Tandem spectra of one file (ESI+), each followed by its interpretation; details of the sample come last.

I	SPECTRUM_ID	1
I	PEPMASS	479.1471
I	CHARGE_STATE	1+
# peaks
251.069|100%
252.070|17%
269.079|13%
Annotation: Ion formula C28H24NaO6+; adduct and structure open. (p = 0.99). Observed at 150 s.

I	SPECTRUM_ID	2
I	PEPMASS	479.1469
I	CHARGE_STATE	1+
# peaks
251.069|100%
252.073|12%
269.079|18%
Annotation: Ion formula C28H24NaO6+; adduct and structure open. Class: Coumarins and derivatives. (p = 0.99). Observed at 152 s.

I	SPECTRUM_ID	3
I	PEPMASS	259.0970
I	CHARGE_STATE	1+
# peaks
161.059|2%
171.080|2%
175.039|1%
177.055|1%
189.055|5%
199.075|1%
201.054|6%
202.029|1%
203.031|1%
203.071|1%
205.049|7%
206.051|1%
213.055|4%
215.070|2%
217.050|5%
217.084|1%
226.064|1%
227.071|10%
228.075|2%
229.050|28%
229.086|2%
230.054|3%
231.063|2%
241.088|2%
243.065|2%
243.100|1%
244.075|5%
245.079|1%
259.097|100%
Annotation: Fragment formulas: 229.050 C13H9O4+, 227.071 C14H11O3+, 205.049 C11H9O4+. Ion formula C15H15O4+; adduct and structure open. (p = 1.00). Observed at 149 s.

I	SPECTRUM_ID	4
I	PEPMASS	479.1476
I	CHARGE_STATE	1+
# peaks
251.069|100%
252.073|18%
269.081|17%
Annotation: Ion formula C28H24NaO6+; adduct and structure open. (p = 0.99). Observed at 149 s.

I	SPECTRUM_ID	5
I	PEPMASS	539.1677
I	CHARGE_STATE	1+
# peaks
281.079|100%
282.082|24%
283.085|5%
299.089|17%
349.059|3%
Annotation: Fragment formulas: 299.089 C15H16NaO5+, 281.079 C15H14NaO4+. Ion formula C30H28NaO8+; adduct and structure open. (p = 0.99). Observed at 157 s.

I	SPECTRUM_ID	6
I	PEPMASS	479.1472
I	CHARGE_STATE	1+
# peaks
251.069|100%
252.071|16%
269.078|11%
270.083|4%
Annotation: Ion formula C28H24NaO6+; adduct and structure open. Class: Coumarins and derivatives. (p = 0.99). Observed at 151 s.

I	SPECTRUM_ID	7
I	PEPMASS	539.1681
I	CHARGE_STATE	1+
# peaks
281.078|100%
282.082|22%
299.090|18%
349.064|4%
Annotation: Ion formula C30H28NaO8+; adduct and structure open. (p = 0.99). Observed at 158 s.

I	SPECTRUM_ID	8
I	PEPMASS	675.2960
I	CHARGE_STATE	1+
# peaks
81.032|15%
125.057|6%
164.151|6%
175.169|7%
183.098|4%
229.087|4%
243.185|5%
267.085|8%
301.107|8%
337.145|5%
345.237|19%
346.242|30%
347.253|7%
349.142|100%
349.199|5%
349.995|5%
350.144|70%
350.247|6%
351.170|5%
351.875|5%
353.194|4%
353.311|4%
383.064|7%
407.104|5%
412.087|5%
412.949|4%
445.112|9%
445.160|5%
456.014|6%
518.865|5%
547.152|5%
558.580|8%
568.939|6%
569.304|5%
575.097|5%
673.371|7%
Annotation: Fragment formulas: 175.169 C10H23O2+, 164.151 C5H18N5O+. Best formula C33H36F2N10O4 as [M+H]+; not identified further. Observed at 144 s.

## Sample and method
MS platform: maXis 4G
Method: maXis 4G LC-MS
Run type: blank
Data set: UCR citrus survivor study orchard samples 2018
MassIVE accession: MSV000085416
